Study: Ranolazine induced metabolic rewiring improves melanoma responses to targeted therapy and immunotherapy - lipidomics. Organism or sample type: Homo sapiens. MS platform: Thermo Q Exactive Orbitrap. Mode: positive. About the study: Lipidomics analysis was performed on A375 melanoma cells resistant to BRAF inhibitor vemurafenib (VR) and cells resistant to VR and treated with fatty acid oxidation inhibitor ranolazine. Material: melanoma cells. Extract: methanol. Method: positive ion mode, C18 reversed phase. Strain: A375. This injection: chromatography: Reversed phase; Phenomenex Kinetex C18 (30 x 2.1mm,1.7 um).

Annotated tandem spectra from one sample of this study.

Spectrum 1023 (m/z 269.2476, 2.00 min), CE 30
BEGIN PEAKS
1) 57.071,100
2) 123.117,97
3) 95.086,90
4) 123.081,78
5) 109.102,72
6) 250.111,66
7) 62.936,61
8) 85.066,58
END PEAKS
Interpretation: Assigned ions: 123.117 C9H15+, 57.071 C4H9+. The ion is C17H33O2+.

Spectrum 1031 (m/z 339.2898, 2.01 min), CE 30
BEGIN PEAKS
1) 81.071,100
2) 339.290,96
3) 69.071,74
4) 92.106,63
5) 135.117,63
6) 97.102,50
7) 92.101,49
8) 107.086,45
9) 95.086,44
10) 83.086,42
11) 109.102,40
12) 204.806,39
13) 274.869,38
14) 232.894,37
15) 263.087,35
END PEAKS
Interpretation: Main product ions: 135.117 C10H15+, 97.102 C7H13+, 81.071 C6H9+, 69.071 C5H9+. The ion is C21H39O3+.
Chance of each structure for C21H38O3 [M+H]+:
0.28 Glycidyl oleate, CCCCCCCCC=CCCCCCCCC(=O)OCC1CO1
0.72 not listed

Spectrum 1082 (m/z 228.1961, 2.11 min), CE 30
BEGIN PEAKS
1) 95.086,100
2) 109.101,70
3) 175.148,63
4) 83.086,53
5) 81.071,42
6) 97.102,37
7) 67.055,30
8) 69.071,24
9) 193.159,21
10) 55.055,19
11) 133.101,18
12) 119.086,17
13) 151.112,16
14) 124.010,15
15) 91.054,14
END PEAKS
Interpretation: Assigned ions: 175.148 C13H19+, 109.101 C8H13+, 95.086 C7H11+, 83.086 C6H11+. The ion is C13H26NO2+.

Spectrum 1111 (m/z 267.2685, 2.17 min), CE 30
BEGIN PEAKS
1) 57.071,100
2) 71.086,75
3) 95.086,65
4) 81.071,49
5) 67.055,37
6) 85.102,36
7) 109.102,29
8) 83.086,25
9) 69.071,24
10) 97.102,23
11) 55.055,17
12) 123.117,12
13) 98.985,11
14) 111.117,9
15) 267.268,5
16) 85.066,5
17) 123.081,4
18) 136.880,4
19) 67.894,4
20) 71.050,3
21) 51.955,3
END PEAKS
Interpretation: Assigned ions: 95.086 C7H11+, 81.071 C6H9+, 71.086 C5H11+, 57.071 C4H9+. The ion is C18H35O+.

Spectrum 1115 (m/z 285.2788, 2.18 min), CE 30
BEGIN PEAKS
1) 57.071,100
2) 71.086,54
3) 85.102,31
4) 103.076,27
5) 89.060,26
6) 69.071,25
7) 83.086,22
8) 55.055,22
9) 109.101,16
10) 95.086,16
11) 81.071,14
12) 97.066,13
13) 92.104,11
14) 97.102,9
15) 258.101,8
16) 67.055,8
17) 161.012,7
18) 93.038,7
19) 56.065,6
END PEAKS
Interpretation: Fragment formulas: 103.076 C5H11O2+, 85.102 C6H13+, 83.086 C6H11+, 71.086 C5H11+, 69.071 C5H9+, 57.071 C4H9+. The ion is C18H37O2+. Class: Fatty Acyls.

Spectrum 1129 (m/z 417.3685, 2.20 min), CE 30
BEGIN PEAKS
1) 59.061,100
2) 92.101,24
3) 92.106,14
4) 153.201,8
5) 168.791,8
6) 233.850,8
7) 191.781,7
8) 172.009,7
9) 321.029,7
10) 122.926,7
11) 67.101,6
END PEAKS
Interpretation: The ion is C23H49N2O4+. This ion alone may not settle the call.

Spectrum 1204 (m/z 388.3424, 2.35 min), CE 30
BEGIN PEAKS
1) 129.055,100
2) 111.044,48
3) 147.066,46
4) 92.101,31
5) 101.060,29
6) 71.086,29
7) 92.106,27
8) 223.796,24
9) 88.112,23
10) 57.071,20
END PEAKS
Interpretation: Assigned ions: 147.066 C6H11O4+, 129.055 C6H9O3+, 111.044 C6H7O2+. The ion is C22H46NO4+. Class: Fatty Acyls.

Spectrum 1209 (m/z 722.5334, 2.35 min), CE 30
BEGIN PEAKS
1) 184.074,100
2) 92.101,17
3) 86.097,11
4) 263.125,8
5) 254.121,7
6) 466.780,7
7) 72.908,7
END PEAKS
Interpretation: Fragments: 184.074 C5H15NO4P+, 86.097 C5H12N+. C38H77NO9P+; most likely C38H76NO9P as [M+H]+. No structure assigned.

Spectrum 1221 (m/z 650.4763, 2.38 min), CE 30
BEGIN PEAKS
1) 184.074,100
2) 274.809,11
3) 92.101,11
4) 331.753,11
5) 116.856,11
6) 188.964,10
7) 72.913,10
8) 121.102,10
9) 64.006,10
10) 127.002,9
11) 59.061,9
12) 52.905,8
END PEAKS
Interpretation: Assigned ions: 184.074 C5H15NO4P+, 121.102 C9H13+. phosphatidylcholine; PC 26:0; C34H68NO8P; [M+H]+.

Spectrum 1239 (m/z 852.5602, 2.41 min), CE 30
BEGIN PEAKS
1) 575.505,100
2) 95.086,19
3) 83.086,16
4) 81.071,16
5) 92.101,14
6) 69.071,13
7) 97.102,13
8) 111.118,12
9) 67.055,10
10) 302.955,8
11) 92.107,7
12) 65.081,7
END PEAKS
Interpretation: Main product ions: 575.505 C37H67O4+, 97.102 C7H13+, 95.086 C7H11+, 83.086 C6H11+, 81.071 C6H9+, 69.071 C5H9+. Fragments are those of a phosphatidylinositol. Mass fits PI 34:2, C43H79O13P, as [M+NH4]+. Sum composition; the individual chains are not resolved.

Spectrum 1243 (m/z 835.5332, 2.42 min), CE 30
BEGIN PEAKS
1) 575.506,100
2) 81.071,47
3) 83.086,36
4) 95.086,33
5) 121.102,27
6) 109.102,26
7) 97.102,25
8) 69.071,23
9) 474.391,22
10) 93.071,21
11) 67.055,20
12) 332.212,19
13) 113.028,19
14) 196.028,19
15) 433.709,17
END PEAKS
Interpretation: Fragment formulas: 575.506 C37H67O4+, 83.086 C6H11+, 81.071 C6H9+. C43H80O13P+; most likely C43H79O13P as [M+H]+. No structure assigned.

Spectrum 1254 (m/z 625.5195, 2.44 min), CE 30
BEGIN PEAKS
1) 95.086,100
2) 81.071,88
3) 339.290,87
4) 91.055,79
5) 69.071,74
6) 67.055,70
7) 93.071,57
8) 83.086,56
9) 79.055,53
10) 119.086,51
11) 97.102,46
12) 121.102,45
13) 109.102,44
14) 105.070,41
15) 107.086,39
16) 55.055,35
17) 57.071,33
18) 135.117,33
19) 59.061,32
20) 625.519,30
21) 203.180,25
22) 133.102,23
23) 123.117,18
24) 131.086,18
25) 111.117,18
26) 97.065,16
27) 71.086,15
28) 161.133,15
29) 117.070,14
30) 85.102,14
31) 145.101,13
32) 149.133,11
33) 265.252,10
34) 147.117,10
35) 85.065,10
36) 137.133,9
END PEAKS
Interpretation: Peaks explained: 95.086 C7H11+, 93.071 C7H9+, 91.055 C7H7+, 81.071 C6H9+, 69.071 C5H9+, 67.055 C5H7+. C41H69O4+; most likely C41H70O5 as [M+H-H2O]+. No structure assigned.

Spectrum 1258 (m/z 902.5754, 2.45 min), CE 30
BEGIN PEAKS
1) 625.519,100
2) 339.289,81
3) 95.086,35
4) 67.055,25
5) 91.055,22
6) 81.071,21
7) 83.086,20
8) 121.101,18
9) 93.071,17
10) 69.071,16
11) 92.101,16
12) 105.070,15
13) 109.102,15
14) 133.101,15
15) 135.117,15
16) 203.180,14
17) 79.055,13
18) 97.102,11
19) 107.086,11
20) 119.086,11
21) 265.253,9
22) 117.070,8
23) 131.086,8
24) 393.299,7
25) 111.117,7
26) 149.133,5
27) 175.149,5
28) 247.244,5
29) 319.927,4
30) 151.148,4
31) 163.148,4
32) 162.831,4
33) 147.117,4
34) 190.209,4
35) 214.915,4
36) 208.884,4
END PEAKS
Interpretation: Main product ions: 625.519 C34H74O7P+, 95.086 C7H11+, 67.055 C5H7+. phosphatidylinositol; PI 38:5; C47H81O13P; [M+NH4]+.

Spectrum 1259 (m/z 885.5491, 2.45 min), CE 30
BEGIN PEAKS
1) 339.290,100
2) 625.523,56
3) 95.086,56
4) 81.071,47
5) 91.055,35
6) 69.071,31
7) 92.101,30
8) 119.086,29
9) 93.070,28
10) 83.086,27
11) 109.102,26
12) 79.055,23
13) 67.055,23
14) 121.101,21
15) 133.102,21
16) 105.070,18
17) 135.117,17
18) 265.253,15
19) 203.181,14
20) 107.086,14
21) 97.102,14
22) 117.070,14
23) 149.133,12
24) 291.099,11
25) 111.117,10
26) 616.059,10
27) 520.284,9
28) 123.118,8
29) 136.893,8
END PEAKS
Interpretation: Peaks explained: 339.290 C21H39O3+, 95.086 C7H11+, 81.071 C6H9+. C47H82O13P+; most likely C47H81O13P as [M+H]+. No structure assigned. Class: Glycerophospholipids.

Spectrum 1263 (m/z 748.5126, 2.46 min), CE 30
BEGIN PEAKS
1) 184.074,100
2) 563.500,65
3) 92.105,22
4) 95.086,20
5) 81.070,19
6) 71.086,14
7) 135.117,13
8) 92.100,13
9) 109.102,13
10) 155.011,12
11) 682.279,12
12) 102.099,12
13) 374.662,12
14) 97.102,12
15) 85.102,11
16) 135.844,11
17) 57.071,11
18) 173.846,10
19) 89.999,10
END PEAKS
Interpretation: Assigned ions: 184.074 C5H15NO4P+, 95.086 C7H11+. C39H75NO10P+; most likely C39H74NO10P as [M+H]+. No structure assigned.

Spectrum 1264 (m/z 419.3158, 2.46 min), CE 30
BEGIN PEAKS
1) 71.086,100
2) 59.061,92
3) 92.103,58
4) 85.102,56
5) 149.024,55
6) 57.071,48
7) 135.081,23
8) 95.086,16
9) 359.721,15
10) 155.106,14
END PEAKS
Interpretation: Peaks explained: 149.024 C8H5O3+, 135.081 C9H11O+, 95.086 C7H11+, 85.102 C6H13+, 71.086 C5H11+, 57.071 C4H9+. C26H43O4+; most likely C26H42O4 as [M+H]+. No structure assigned.
Chance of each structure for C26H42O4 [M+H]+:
0.30 Maxacalcitol, C=C1C(=CC=C2CCCC3(C)C2CCC3C(C)OCCC(C)(C)O)CC(O)CC1O
0.18 Diisononyl phthalate, CC(C)CCCCCCOC(=O)c1ccccc1C(=O)OCCCCCCC(C)C
0.07 Bis(3,5,5-trimethylhexyl) phthalate, CC(CCOC(=O)c1ccccc1C(=O)OCCC(C)CC(C)(C)C)CC(C)(C)C
0.03 Octyl decyl phthalate, CCCCCCCCCCOC(=O)c1ccccc1C(=O)OCCCCCCCC
0.03 CC(C)CCCCCCCOC(=O)c1ccccc1C(=O)OCCCCCC(C)C
0.39 not listed

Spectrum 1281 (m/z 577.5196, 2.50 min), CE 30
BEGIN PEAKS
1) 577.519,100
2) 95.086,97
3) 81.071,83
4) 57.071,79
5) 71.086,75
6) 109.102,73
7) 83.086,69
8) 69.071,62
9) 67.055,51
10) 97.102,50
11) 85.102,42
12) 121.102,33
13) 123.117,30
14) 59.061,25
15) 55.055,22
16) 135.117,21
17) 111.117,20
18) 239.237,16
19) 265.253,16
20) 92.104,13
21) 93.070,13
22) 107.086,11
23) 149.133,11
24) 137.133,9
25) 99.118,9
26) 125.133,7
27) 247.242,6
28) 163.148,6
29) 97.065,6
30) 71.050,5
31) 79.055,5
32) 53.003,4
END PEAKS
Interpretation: Main product ions: 95.086 C7H11+, 81.071 C6H9+. The ion is C37H69O4+.

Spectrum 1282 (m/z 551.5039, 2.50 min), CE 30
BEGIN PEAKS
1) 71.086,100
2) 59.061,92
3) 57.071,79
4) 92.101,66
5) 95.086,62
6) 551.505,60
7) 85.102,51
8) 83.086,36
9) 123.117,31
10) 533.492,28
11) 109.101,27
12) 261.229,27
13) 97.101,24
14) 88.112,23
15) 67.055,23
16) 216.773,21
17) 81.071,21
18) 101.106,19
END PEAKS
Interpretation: Peaks explained: 71.086 C5H11+, 57.071 C4H9+. The ion is C35H67O4+. Class: Glycerolipids.
